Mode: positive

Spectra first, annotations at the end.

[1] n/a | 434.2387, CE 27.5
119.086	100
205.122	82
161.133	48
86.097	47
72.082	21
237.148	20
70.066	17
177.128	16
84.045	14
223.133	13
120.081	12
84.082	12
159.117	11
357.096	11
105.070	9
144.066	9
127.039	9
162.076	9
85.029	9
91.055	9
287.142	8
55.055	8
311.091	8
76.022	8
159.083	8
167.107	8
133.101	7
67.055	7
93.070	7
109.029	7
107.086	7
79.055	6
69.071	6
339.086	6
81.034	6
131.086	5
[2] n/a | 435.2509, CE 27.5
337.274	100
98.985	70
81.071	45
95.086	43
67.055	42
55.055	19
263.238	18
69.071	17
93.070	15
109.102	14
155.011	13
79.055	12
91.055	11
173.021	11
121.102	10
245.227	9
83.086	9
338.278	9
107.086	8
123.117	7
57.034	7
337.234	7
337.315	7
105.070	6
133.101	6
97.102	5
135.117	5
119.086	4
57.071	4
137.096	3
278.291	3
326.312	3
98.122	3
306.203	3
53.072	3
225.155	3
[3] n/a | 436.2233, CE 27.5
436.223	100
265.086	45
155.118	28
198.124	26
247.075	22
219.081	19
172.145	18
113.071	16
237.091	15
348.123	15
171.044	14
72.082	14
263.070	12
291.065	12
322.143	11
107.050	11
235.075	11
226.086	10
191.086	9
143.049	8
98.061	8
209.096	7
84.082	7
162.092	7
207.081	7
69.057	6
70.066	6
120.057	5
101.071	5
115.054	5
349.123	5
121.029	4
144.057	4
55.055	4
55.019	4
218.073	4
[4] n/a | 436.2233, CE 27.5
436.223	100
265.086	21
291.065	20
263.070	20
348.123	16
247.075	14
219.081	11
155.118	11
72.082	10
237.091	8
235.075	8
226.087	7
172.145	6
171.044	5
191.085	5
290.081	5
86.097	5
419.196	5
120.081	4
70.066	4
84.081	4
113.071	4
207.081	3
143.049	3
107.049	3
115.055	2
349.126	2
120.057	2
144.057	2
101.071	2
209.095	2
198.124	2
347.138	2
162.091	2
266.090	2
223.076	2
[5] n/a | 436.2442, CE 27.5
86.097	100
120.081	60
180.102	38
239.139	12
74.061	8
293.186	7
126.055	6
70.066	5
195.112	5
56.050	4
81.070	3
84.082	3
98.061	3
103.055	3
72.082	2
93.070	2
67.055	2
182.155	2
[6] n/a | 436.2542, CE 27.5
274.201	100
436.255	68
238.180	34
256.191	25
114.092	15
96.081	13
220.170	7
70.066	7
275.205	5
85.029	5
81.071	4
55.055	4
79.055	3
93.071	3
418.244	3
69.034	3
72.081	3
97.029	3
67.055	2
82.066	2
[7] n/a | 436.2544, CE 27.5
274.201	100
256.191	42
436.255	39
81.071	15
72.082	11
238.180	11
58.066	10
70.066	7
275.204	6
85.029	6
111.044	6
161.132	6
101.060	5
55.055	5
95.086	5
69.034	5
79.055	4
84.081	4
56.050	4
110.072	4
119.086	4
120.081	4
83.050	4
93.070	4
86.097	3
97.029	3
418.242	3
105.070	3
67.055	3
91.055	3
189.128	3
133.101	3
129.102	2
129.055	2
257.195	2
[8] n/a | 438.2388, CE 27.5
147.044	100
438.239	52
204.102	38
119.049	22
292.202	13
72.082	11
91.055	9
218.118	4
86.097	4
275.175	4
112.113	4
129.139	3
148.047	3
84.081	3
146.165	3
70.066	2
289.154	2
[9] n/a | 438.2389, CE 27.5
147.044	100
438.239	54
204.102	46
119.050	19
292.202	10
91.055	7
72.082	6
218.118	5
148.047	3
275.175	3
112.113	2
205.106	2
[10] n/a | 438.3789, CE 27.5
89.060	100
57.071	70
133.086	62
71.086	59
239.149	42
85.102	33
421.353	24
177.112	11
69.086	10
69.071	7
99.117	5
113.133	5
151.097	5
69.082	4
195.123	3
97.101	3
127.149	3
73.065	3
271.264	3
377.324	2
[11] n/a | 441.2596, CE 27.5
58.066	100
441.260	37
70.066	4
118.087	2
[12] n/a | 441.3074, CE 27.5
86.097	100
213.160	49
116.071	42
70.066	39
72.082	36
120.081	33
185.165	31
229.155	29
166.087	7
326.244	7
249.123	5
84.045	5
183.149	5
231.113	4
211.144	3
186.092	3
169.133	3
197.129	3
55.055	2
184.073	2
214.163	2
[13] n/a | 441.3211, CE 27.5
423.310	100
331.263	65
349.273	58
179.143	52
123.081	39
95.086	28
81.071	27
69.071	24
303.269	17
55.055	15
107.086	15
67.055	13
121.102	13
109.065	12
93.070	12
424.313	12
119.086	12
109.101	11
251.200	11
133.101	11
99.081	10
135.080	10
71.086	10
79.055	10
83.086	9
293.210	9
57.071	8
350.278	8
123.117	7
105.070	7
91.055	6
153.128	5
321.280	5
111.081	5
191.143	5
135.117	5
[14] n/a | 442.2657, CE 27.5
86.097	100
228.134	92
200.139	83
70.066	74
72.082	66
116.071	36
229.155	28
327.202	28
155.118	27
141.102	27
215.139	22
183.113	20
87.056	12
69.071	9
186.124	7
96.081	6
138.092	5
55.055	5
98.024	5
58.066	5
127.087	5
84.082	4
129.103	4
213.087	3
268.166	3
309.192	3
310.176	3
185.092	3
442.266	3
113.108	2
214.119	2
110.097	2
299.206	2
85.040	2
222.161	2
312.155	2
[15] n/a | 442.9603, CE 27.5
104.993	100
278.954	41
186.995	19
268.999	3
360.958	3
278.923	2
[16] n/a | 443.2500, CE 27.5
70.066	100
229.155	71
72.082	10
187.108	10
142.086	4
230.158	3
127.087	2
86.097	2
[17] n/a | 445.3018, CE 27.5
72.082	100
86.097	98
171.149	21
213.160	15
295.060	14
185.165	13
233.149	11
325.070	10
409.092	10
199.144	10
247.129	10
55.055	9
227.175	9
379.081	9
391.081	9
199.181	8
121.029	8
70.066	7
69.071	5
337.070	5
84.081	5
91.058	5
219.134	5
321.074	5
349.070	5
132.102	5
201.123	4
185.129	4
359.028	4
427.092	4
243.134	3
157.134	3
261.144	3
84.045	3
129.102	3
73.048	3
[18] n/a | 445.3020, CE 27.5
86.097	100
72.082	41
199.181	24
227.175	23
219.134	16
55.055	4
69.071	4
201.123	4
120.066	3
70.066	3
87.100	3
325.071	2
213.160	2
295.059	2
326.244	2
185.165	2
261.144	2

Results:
1 (434.2387): The ion is C20H36NO9+.
Peaks:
  55.055 = C4H7+
  67.055 = C5H7+
  69.071 = C5H9+
  79.055 = C6H7+
  81.034 = C5H5O+
  85.029 = C4H5O2+
  91.055 = C7H7+
  93.070 = C7H9+
  105.070 = C8H9+
  107.086 = C8H11+
  109.029 = C6H5O2+
  119.086 = C9H11+
  127.039 = C6H7O3+
  131.086 = C10H11+
  133.101 = C10H13+
  159.117 = C12H15+
  161.133 = C12H17+
  162.076 = C6H12NO4+
  167.107 = C10H15O2+
  177.128 = C12H17O+
  205.122 = C13H17O2+
  223.133 = C13H19O3+
  237.148 = C14H21O3+
2 (435.2509): C21H40O7P+; most likely C21H39O7P as [M+H]+. No structure assigned. Class: Glycerophospholipids. Estimated probability 0.93.
Peaks:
  55.055 = C4H7+
  57.034 = C3H5O+
  67.055 = C5H7+
  69.071 = C5H9+
  79.055 = C6H7+
  81.071 = C6H9+
  83.086 = C6H11+
  91.055 = C7H7+
  93.070 = C7H9+
  95.086 = C7H11+
  97.102 = C7H13+
  98.985 = H4O4P+
  105.070 = C8H9+
  107.086 = C8H11+
  109.102 = C8H13+
  119.086 = C9H11+
  121.102 = C9H13+
  123.117 = C9H15+
  133.101 = C10H13+
  135.117 = C10H15+
  155.011 = C3H8O5P+
  173.021 = C3H10O6P+
  245.227 = C18H29+
  263.238 = C18H31O+
  337.274 = C21H37O3+
3 (436.2233): C25H30N3O4+; most likely C25H29N3O4 as [M+H]+. No structure assigned.
Peaks:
  55.019 = C3H3O+
  55.055 = C4H7+
  70.066 = C4H8N+
  72.082 = C4H10N+
  84.082 = C5H10N+
  98.061 = C5H8NO+
  101.071 = C4H9N2O+
  107.050 = C7H7O+
  113.071 = C5H9N2O+
  115.054 = C9H7+
  120.057 = C8H8O+•
  121.029 = C7H5O2+
  143.049 = C10H7O+
  155.118 = C8H15N2O+
  162.092 = C10H12NO+
  171.044 = C11H7O2+
  172.145 = C8H18N3O+
  191.086 = C15H11+
  198.124 = C9H16N3O2+
  207.081 = C15H11O+
  209.096 = C15H13O+
  219.081 = C16H11O+
  226.086 = C14H12NO2+
  235.075 = C16H11O2+
  237.091 = C16H13O2+
  247.075 = C17H11O2+
  263.070 = C17H11O3+
  265.086 = C17H13O3+
  291.065 = C16H9N3O3+•
  322.143 = C20H20NO3+
  436.223 = C25H30N3O4+ precursor
4 (436.2233): C25H30N3O4+; most likely C25H29N3O4 as [M+H]+. No structure assigned.
Peaks:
  70.066 = C4H8N+
  72.082 = C4H10N+
  84.081 = C5H10N+
  86.097 = C5H12N+
  101.071 = C4H9N2O+
  107.049 = C7H7O+
  113.071 = C5H9N2O+
  115.055 = C9H7+
  120.057 = C8H8O+•
  120.081 = C8H10N+
  143.049 = C10H7O+
  144.057 = C10H8O+•
  155.118 = C8H15N2O+
  162.091 = C10H12NO+
  171.044 = C11H7O2+
  172.145 = C8H18N3O+
  191.085 = C15H11+
  198.124 = C9H16N3O2+
  207.081 = C15H11O+
  209.095 = C13H11N3+•
  219.081 = C16H11O+
  223.076 = C15H11O2+
  226.087 = C14H12NO2+
  235.075 = C16H11O2+
  237.091 = C16H13O2+
  247.075 = C17H11O2+
  263.070 = C17H11O3+
  265.086 = C17H13O3+
  291.065 = C18H11O4+
  348.123 = C21H18NO4+
  436.223 = C25H30N3O4+ precursor
Chance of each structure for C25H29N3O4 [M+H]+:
  21% Cadabicine, O=C1C=Cc2ccc(O)c(c2)Oc2ccc(cc2)C=CC(=O)NCCCNCCCCN1
  5% O=C1C=Cc2ccc(cc2)Oc2cc(ccc2O)C=CC(=O)NCCCNCCCCN1 (in silico)
  3% O=C1C=CC23C=CC(=O)NCCCCNCCCNC(=O)C=Cc4ccc(c2c4)OC3C1 (in silico)
  71% none of these
5 (436.2442): C22H34N3O6+; most likely C22H33N3O6 as [M+H]+. No structure assigned.
Peaks:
  56.050 = C3H6N+
  70.066 = C4H8N+
  74.061 = C3H8NO+
  86.097 = C5H12N+
  120.081 = C8H10N+
  126.055 = C6H8NO2+
  180.102 = C10H14NO2+
  195.112 = C10H15N2O2+
  239.139 = C12H19N2O3+
Chance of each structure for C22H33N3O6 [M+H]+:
  11% COC(=O)C(Cc1ccccc1)NC(=O)C(CC(C)C)NC(=O)C(NC(C)=O)C(C)O (in silico)
  89% none of these
6 (436.2542): The ion is C20H38NO9+. Class: Fatty Acyls. Estimated probability 0.98.
Peaks:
  70.066 = C4H8N+
  81.071 = C6H9+
  85.029 = C4H5O2+
  96.081 = C6H10N+
  114.092 = C6H12NO+
  220.170 = C14H22NO+
  238.180 = C14H24NO2+
  256.191 = C14H26NO3+
  274.201 = C14H28NO4+
  436.255 = C20H38NO9+ precursor
7 (436.2544): The ion is C20H38NO9+. Class: Fatty Acyls.
Peaks:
  55.055 = C4H7+
  56.050 = C3H6N+
  58.066 = C3H8N+
  69.034 = C4H5O+
  70.066 = C4H8N+
  72.082 = C4H10N+
  79.055 = C6H7+
  81.071 = C6H9+
  84.081 = C5H10N+
  85.029 = C4H5O2+
  95.086 = C7H11+
  101.060 = C5H9O2+
  111.044 = C6H7O2+
  161.132 = C12H17+
  238.180 = C14H24NO2+
  256.191 = C14H26NO3+
  274.201 = C14H28NO4+
  436.255 = C20H38NO9+ precursor
8 (438.2388): Level 3: C25H31N3O4 | [M+H]+ | Dicoumaroyl Spermidine or isomer | O=C(C=Cc1ccc(O)cc1)NCCCCNCCCNC(=O)C=Cc1ccc(O)cc1. Class: Benzene and substituted derivatives.
Peaks:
  72.082 = C4H10N+
  119.049 = C8H7O+
  129.139 = C7H17N2+
  146.165 = C7H20N3+
  147.044 = C9H7O2+
  204.102 = C12H14NO2+
  275.175 = C16H23N2O2+
  292.202 = C16H26N3O2+
  438.239 = C25H32N3O4+ precursor
9 (438.2389): Level 3: C25H31N3O4 | [M+H]+ | Dicoumaroyl Spermidine or isomer | O=C(C=Cc1ccc(O)cc1)NCCCCNCCCNC(=O)C=Cc1ccc(O)cc1. Belongs to Benzenoids / Benzene and substituted derivatives.
Peaks:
  72.082 = C4H10N+
  119.050 = C8H7O+
  147.044 = C9H7O2+
  204.102 = C12H14NO2+
  292.202 = C16H26N3O2+
  438.239 = C25H32N3O4+ precursor
10 (438.3789): C23H52NO6+; most likely C23H48O6 as [M+NH4]+. No structure assigned. Class: Organooxygen compounds.
Peaks:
  57.071 = C4H9+
  69.071 = C5H9+
  71.086 = C5H11+
  85.102 = C6H13+
  99.117 = C7H15+
  113.133 = C8H17+
  151.097 = C6H15O4+
  239.149 = C10H23O6+
  421.353 = C23H49O6+
Chance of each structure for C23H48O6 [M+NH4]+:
  30% 2-[2-[2-[2-(2-tridecoxyethoxy)ethoxy]ethoxy]ethoxy]ethanol, CCCCCCCCCCCCCOCCOCCOCCOCCOCCO
  70% none of these
11 (441.2596): No annotation.
12 (441.3074): C22H41N4O5+; most likely C22H40N4O5 as [M+H]+. No structure assigned. Class: Polypeptides.
Peaks:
  70.066 = C4H8N+
  72.082 = C4H10N+
  84.045 = C4H6NO+
  86.097 = C5H12N+
  116.071 = C5H10NO2+
  120.081 = C8H10N+
  166.087 = C9H12NO2+
  183.149 = C10H19N2O+
  185.165 = C10H21N2O+
  213.160 = C11H21N2O2+
  229.155 = C11H21N2O3+
  231.113 = C13H15N2O2+
  326.244 = C17H32N3O3+
13 (441.3211): C25H45O6+; most likely C25H44O6 as [M+H]+. No structure assigned.
Peaks:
  55.055 = C4H7+
  57.071 = C4H9+
  67.055 = C5H7+
  69.071 = C5H9+
  71.086 = C5H11+
  79.055 = C6H7+
  81.071 = C6H9+
  83.086 = C6H11+
  91.055 = C7H7+
  93.070 = C7H9+
  95.086 = C7H11+
  99.081 = C6H11O+
  105.070 = C8H9+
  107.086 = C8H11+
  109.065 = C7H9O+
  109.101 = C8H13+
  111.081 = C7H11O+
  119.086 = C9H11+
  121.102 = C9H13+
  123.081 = C8H11O+
  123.117 = C9H15+
  133.101 = C10H13+
  135.080 = C9H11O+
  135.117 = C10H15+
  153.128 = C10H17O+
  179.143 = C12H19O+
  191.143 = C13H19O+
  251.200 = C16H27O2+
  303.269 = C21H35O+
  321.280 = C21H37O2+
  331.263 = C22H35O2+
  349.273 = C22H37O3+
  423.310 = C25H43O5+
Chance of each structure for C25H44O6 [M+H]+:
  11% 2,3-dihydroxypropyl (Z)-9,10-diacetyloctadec-9-enoate, CCCCCCCCC(C(C)=O)=C(CCCCCCCC(=O)OCC(O)CO)C(C)=O
  89% none of these
14 (442.2657): C20H36N5O6+; most likely C20H35N5O6 as [M+H]+. No structure assigned. Class: Carboxylic acids and derivatives. Estimated probability 0.92.
Peaks:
  55.055 = C4H7+
  58.066 = C3H8N+
  69.071 = C5H9+
  70.066 = C4H8N+
  72.082 = C4H10N+
  86.097 = C5H12N+
  87.056 = C3H7N2O+
  96.081 = C6H10N+
  98.024 = C4H4NO2+
  116.071 = C5H10NO2+
  127.087 = C6H11N2O+
  138.092 = C8H12NO+
  141.102 = C7H13N2O+
  155.118 = C8H15N2O+
  183.113 = C9H15N2O2+
  186.124 = C8H16N3O2+
  200.139 = C9H18N3O2+
  215.139 = C10H19N2O3+
  228.134 = C10H18N3O3+
  229.155 = C11H21N2O3+
  327.202 = C15H27N4O4+
  442.266 = C20H36N5O6+ precursor
Chance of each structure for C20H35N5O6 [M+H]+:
  10% CCC(C)C(NC(=O)C(N)CC(N)=O)C(=O)NC(C(=O)N1CCCC1C(=O)O)C(C)C (in silico)
  3% CC(C)CC(NC(=O)C(N)CC(N)=O)C(=O)NC(C(=O)N1CCCC1C(=O)O)C(C)C (in silico)
  87% none of these
15 (442.9603): No confident match or formula.
16 (443.2500): C20H35N4O7+; most likely C20H34N4O7 as [M+H]+. No structure assigned.
Peaks:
  70.066 = C4H8N+
  72.082 = C4H10N+
  142.086 = C7H12NO2+
  187.108 = C8H15N2O3+
  229.155 = C11H21N2O3+
Chance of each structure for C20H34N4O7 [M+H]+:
  7% CC(C)CC(NC(=O)C1CCCN1C(=O)C(NC(=O)C(N)CC(=O)O)C(C)C)C(=O)O (in silico)
  4% CCC(C)C(NC(=O)C1CCCN1C(=O)C(NC(=O)C(N)CC(=O)O)C(C)C)C(=O)O (in silico)
  89% none of these
17 (445.3018): C21H41N4O6+; most likely C21H40N4O6 as [M+H]+. No structure assigned.
Peaks:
  55.055 = C4H7+
  69.071 = C5H9+
  70.066 = C4H8N+
  72.082 = C4H10N+
  84.081 = C5H10N+
  86.097 = C5H12N+
  121.029 = C7H5O2+
  132.102 = C6H14NO2+
  171.149 = C9H19N2O+
  185.129 = C9H17N2O2+
  185.165 = C10H21N2O+
  199.144 = C10H19N2O2+
  199.181 = C11H23N2O+
  213.160 = C11H21N2O2+
  219.134 = C9H19N2O4+
  227.175 = C12H23N2O2+
  233.149 = C10H21N2O4+
  247.129 = C10H19N2O5+
18 (445.3020): C21H41N4O6+; most likely C21H40N4O6 as [M+H]+. No structure assigned.
Peaks:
  72.082 = C4H10N+
  86.097 = C5H12N+
  199.181 = C11H23N2O+
  219.134 = C9H19N2O4+
  227.175 = C12H23N2O2+
